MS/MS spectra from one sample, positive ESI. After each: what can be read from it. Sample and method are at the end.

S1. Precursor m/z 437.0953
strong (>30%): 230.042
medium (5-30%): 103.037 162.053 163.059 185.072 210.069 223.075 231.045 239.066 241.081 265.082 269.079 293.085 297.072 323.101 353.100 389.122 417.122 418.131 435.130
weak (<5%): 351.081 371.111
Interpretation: The ion is C20H18N2NaO8+. Another ion of the same compound would help confirm this. Retention 128 s.

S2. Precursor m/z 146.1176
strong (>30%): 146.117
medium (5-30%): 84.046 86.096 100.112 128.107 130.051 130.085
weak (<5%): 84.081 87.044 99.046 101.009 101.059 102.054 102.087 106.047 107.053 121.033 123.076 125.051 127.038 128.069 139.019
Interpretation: The ion is C7H16NO2+. Retention 18 s.

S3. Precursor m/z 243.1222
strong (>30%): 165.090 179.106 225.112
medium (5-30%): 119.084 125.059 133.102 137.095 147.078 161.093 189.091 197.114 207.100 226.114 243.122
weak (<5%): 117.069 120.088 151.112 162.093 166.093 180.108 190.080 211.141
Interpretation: Likely formula C12H18O5 ([M+H]+, ion C12H19O5+). Retention 160 s.
Candidates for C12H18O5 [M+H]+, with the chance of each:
- O=C(O)CCC12CCCCC1(O)OC(=O)CC2 (0.10)
- O=C(O)CCC1(CCC(=O)O)CCCCC1=O (0.09)
- O=C(O)CCCCC1C(=O)CCC1CC(=O)O (in silico) (0.07)
- CC1CCC(CC(=O)O)C(CCC(=O)O)C1=O (0.05)
- 3-[3-(2-carboxyethyl)-2-oxocyclohexyl]propanoic acid, O=C(O)CCC1CCCC(CCC(=O)O)C1=O (0.04)
- none of these (0.65)

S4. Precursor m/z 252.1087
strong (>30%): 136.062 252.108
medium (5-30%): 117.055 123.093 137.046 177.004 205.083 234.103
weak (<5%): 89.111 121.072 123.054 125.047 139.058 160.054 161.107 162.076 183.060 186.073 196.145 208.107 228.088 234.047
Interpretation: Likely formula C10H13N5O3 ([M+H]+, ion C10H14N5O3+). Class: Imidazopyrimidines. Retention 20 s.
Candidates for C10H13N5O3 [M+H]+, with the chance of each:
- cordycepin, Nc1ncnc2c1ncn2C1OC(CO)CC1O (0.10)
- 5'-deoxyadenosine, CC1OC(n2cnc3c(N)ncnc32)C(O)C1O (0.09)
- Deoxyadenosine, Nc1ncnc2c1ncn2C1CC(O)C(CO)O1 (0.05)
- Oxetanocin A, Nc1ncnc2c1ncn2C1OC(CO)C1CO (0.04)
- none of these (0.72)

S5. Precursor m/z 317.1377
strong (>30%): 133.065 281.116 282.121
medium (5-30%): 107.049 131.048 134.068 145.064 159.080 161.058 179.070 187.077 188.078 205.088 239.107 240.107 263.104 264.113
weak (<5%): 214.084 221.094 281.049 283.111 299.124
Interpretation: Likely formula C18H20O5 ([M+H]+, ion C18H21O5+). Retention 192 s.

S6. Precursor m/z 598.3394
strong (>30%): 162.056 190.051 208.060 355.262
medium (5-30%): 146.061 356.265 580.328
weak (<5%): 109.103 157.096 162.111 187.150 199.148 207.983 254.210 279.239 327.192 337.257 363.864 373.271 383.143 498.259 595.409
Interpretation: No confident match or formula. Retention 391 s.

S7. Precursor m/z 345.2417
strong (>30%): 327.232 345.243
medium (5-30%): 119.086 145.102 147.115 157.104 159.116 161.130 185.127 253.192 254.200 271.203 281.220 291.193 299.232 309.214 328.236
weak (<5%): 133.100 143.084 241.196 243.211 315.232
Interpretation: The ion is C22H33O3+. Another ion of the same compound would help confirm this. Retention 263 s.

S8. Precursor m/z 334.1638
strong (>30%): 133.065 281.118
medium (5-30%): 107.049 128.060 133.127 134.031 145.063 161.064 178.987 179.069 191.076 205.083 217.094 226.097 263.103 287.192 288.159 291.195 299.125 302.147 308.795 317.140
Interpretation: The ion is C18H24NO5+. Retention 191 s.

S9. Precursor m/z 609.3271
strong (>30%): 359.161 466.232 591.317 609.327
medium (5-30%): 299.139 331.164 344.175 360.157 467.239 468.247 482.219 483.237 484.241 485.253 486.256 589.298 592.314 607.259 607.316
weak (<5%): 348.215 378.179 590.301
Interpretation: Likely formula C33H44N4O7 ([M+H]+, ion C33H45N4O7+). Class: Tetrapyrroles and derivatives. Retention 223 s.

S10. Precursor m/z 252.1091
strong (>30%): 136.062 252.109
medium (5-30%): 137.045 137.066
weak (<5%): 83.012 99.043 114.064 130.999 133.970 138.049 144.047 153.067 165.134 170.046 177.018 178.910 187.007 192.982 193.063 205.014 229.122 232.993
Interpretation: Likely formula C10H13N5O3 ([M+H]+, ion C10H14N5O3+). Retention 70 s.
Candidates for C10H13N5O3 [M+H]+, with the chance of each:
- cordycepin, Nc1ncnc2c1ncn2C1OC(CO)CC1O (0.25)
- Oxetanocin A, Nc1ncnc2c1ncn2C1OC(CO)C1CO (0.05)
- 5'-deoxyadenosine, CC1OC(n2cnc3c(N)ncnc32)C(O)C1O (0.05)
- Deoxyadenosine, Nc1ncnc2c1ncn2C1CC(O)C(CO)O1 (0.05)
- none of these (0.60)

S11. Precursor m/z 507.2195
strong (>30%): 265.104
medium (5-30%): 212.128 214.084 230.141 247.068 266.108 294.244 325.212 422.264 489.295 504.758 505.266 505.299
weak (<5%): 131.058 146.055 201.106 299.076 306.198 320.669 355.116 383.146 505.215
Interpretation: Likely formula C12H18O5 ([2M+Na]+, ion C24H36NaO10+). Another ion of the same compound would help confirm this. Retention 160 s.

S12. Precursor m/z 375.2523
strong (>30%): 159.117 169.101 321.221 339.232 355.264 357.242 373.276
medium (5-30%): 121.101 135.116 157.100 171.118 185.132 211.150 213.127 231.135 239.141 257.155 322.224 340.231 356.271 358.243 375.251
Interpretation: The ion is C23H35O4+. Retention 274 s.
Candidates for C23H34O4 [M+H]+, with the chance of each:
- Digitoxigenin, CC12CCC(O)CC1CCC1C2CCC2(C)C(C3=CC(=O)OC3)CCC12O (0.05)
- CC12CCC(O)CC1CCC1C2CC(O)C2(C)C(C3=CC(=O)OC3)CCC12 (0.04)
- CC12CCC(O)CC1CCC1(O)C2CCC2(C)C(C3=CC(=O)OC3)CCC21 (0.04)
- CC(CC(=O)O)C1CCC2C3C(=O)CC4CC(=O)CCC4(C)C3CCC12C (0.04)
- Calcitroate, C=C1C(=CC=C2CCCC3(C)C2CCC3C(C)CC(=O)O)CC(O)CC1O (0.04)
- none of these (0.79)

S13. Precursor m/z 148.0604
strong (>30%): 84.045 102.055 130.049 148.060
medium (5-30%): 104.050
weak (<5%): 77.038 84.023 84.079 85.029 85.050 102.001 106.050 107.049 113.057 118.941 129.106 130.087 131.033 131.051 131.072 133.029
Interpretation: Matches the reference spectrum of glutamic acid. Formula C5H9NO4, ion [M+H]+, structure NC(CCC(=O)O)C(=O)O. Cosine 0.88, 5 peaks. Retention 20 s.

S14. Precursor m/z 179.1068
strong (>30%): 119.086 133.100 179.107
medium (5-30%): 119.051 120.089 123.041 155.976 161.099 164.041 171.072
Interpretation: Likely formula C11H14O2 ([M+H]+, ion C11H15O2+). Retention 160 s.

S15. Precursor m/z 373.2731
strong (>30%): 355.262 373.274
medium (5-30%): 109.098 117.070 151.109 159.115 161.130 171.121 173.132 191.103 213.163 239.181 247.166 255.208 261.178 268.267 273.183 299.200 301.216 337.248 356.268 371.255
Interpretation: The ion is C24H37O3+. Retention 386 s.

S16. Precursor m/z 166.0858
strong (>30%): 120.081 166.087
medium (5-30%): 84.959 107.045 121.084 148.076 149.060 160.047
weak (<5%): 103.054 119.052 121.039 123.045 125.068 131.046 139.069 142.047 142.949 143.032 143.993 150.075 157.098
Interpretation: The ion is C9H12NO2+. Retention 22 s.
Candidates, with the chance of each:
- Cinnamic acid, O=C(O)C=Cc1ccccc1 as [M+NH4]+ (0.30)
- Phenylalanine, NC(Cc1ccccc1)C(=O)O as [M+H]+ (0.10)
- none of these (0.60)

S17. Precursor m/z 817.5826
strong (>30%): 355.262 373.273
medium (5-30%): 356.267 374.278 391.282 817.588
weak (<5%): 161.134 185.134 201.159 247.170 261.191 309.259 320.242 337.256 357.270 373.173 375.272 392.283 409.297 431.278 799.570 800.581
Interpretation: The ion is C48H81O10+. Class: Steroids and steroid derivatives. Retention 335 s.
Candidates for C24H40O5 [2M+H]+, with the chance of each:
- cholic acid, CC(CCC(=O)O)C1CCC2C3C(O)CC4CC(O)CCC4(C)C3CC(O)C12C (0.30)
- none of these (0.70)

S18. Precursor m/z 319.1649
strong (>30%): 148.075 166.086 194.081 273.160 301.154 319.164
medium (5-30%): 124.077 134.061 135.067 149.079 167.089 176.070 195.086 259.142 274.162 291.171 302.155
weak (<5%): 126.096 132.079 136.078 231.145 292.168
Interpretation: Likely formula C17H22N2O4 ([M+H]+, ion C17H23N2O4+). Retention 213 s.

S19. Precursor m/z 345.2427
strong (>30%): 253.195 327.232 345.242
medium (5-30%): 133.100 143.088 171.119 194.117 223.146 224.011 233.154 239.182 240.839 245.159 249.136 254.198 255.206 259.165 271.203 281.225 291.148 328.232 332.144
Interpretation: The ion is C22H33O3+. Retention 296 s.

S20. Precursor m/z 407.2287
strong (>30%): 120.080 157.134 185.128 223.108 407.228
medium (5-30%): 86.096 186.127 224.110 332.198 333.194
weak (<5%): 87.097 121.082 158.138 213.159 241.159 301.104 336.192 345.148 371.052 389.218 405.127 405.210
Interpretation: Likely formula C20H30N4O5 ([M+H]+, ion C20H31N4O5+). Class: Polypeptides. Retention 191 s.
Candidates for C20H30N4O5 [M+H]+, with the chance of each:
- CC(C)CC(NC(=O)C(C)N)C(=O)NC(Cc1ccccc1)C(=O)NCC(=O)O (in silico) (0.15)
- CCC(C)C(NC(=O)C(C)N)C(=O)NC(Cc1ccccc1)C(=O)NCC(=O)O (in silico) (0.05)
- none of these (0.80)

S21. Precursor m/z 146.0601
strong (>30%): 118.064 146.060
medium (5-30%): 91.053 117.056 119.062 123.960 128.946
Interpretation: The ion is C9H8NO+. May be an in-source fragment. Retention 178 s.

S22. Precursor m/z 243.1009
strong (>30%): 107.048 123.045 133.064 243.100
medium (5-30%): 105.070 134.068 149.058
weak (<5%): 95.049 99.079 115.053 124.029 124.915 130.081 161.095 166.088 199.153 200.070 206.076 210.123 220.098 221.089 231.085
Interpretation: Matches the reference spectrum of Equol. Formula C15H14O3, ion [M+H]+, structure Oc1ccc(C2COc3cc(O)ccc3C2)cc1. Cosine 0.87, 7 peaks. Retention 259 s.

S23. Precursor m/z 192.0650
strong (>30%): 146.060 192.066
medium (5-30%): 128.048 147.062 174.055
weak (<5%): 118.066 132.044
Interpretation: The ion is C10H10NO3+. Class: Indoles and derivatives. Retention 143 s.

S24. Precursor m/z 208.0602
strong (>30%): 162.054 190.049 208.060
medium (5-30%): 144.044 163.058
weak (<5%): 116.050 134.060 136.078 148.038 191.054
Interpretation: Likely formula C10H9NO4 ([M+H]+, ion C10H10NO4+). Retention 122 s.
Candidates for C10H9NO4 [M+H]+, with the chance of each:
- 2-(6-hydroxy-2-oxo-1,3-dihydroindol-3-yl)acetic acid, O=C(O)CC1C(=O)Nc2cc(O)ccc21 (0.08)
- 2-(7-hydroxy-2-oxo-1,3-dihydroindol-3-yl)acetic acid, O=C(O)CC1C(=O)Nc2c(O)cccc21 (0.07)
- 2-(5-hydroxy-2-oxo-1,3-dihydroindol-3-yl)acetic acid, O=C(O)CC1C(=O)Nc2ccc(O)cc21 (in silico) (0.05)
- none of these (0.80)

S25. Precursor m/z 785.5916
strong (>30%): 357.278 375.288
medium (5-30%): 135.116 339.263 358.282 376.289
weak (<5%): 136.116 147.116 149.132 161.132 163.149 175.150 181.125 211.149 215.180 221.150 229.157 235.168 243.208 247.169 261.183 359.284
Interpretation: The ion is C48H81O8+. Class: Steroids and steroid derivatives. Retention 367 s.

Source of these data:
Sample origin: Mus musculus
Acquired on: Bruker impact HD (Q-TOF)
Time: embryonic day 15.5
Study: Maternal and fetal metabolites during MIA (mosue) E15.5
